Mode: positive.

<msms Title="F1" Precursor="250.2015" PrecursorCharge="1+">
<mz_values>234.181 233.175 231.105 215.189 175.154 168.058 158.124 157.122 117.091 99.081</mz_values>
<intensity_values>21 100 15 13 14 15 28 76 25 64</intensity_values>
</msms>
C12H28NO4+; most likely C12H24O4 as [M+NH4]+. No structure assigned. (p = 0.92). Retention 3.8 min.
Peaks:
- m/z 99.081 C6H11O+
- m/z 117.091 C6H13O2+
- m/z 157.122 C9H17O2+ (loss of C3H11NO2)
- m/z 233.175 C12H25O4+ (loss of NH3)

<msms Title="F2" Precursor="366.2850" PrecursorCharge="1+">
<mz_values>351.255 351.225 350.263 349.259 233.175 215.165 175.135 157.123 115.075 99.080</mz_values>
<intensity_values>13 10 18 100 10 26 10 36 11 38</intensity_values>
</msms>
C18H40NO6+; most likely C18H36O6 as [M+NH4]+. No structure assigned. (p = 0.94). Retention 4.7 min.
Structure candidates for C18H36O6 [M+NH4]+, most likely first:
- CC1COC(C)COC(C)COC(C)COC(C)COC(C)CO1 (8%)
- 1,5,9,13,17,21-hexaoxacyclotetracosane, C1COCCCOCCCOCCCOCCCOCCCOC1 (4%)
- C=CCOCC(C)OCC(C)OCC(C)OCC(C)OCC(C)O (3%)
- something else (85%)
Peaks:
- m/z 99.080 C6H11O+
- m/z 115.075 C6H11O2+
- m/z 157.123 C9H17O2+
- m/z 233.175 C12H25O4+
- m/z 349.259 C18H37O6+ (loss of NH3)

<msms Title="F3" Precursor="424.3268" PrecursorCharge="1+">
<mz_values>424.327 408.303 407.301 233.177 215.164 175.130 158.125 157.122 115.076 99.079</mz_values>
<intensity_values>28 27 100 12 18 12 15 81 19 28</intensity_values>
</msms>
C21H46NO7+; most likely C21H42O7 as [M+NH4]+. No structure assigned. (p = 0.90). Retention 5.2 min.
Structure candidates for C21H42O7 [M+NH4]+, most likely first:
- C=CCOCC(C)OCC(C)OCC(C)OCC(C)OCC(C)OCC(C)O (48%)
- 1,5,9,13,17,21,25-heptaoxacyclooctacosane, C1COCCCOCCCOCCCOCCCOCCCOCCCOC1 (3%)
- something else (49%)
Peaks:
- m/z 99.079 C6H11O+
- m/z 115.076 C6H11O2+
- m/z 157.122 C9H17O2+
- m/z 215.164 C12H23O3+
- m/z 407.301 C21H43O7+ (loss of NH3)
- m/z 424.327 C21H46NO7+ (precursor)

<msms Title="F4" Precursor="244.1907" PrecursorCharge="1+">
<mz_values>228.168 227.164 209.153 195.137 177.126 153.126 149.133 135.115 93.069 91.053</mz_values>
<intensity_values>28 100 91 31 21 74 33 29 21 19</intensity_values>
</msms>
Ion formula C13H26NO3+; adduct and structure open. (p = 0.97). Retention 5.4 min.
Structure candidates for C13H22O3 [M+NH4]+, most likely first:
- Methyl dihydrojasmonate, CCCCCC1C(=O)CCC1CC(=O)OC (24%)
- something else (76%)
Peaks:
- m/z 91.053 C7H7+
- m/z 93.069 C7H9+
- m/z 149.133 C11H17+ (loss of C2H9NO3)
- m/z 153.126 C10H17O+ (loss of C3H9NO2)
- m/z 177.126 C12H17O+ (loss of CH9NO2)
- m/z 195.137 C12H19O2+ (loss of CH7NO)
- m/z 209.153 C13H21O2+ (loss of H2O + NH3)
- m/z 227.164 C13H23O3+ (loss of NH3)

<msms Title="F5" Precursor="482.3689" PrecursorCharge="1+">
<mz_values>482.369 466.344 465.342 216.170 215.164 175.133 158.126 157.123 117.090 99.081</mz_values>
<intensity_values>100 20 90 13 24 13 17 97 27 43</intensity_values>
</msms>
C24H52NO8+; most likely C24H48O8 as [M+NH4]+. No structure assigned. (p = 0.95). Retention 5.5 min.
Structure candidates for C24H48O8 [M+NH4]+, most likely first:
- CCC(C)(C)C(=O)OCCCOCCCOCCCOCCCOCCCOCCCO (10%)
- C=CCOCC(C)OCC(C)OCC(C)OCC(C)OCC(C)OCC(C)OCC(C)O (in silico) (9%)
- something else (81%)
Peaks:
- m/z 99.081 C6H11O+
- m/z 117.090 C6H13O2+
- m/z 157.123 C9H17O2+
- m/z 175.133 C9H19O3+
- m/z 215.164 C12H23O3+
- m/z 465.342 C24H49O8+ (loss of NH3)
- m/z 482.369 C24H52NO8+ (precursor)

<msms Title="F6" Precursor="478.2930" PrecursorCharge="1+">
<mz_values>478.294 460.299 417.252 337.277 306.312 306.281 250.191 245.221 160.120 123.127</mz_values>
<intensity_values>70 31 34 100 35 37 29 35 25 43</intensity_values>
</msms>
Fragments are those of a lysophosphatidylethanolamine. Mass fits LPE 18:2, C23H44NO7P, as [M+H]+. Retention 5.8 min.
Peaks:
- m/z 306.281 C20H36NO+
- m/z 478.294 C23H45NO7P+ (precursor)

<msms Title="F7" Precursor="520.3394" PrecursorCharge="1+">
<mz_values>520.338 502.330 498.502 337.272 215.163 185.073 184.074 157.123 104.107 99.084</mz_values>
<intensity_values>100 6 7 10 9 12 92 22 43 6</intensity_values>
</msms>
Fragments are those of a lysophosphatidylcholine. Mass fits LPC 18:2, C26H50NO7P, as [M+H]+. Retention 5.9 min.
Peaks:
- m/z 104.107 C5H14NO+
- m/z 157.123 C9H17O2+
- m/z 215.163 C12H23O3+
- m/z 337.272 C21H37O3+
- m/z 502.330 C26H49NO6P+ (loss of H2O)
- m/z 520.338 C26H51NO7P+ (precursor)

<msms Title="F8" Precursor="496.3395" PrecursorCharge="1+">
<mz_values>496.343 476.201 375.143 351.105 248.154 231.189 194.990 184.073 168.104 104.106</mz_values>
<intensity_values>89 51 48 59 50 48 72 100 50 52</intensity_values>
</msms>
Fragments are those of a lysophosphatidylcholine. Mass fits LPC 16:0, C24H50NO7P, as [M+H]+. Retention 6.1 min.
Peaks:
- m/z 104.106 C5H14NO+
- m/z 184.073 C5H15NO4P+
- m/z 496.343 C24H51NO7P+ (precursor)

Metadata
Species named by the depositors: Homo sapiens
Mass spectrometer: maXis
Preparation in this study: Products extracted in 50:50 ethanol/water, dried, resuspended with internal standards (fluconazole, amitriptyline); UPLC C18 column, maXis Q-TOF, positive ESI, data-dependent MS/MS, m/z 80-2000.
Material: personal beauty product
Method: UPLC-Q-TOF maXis positive mode
Title: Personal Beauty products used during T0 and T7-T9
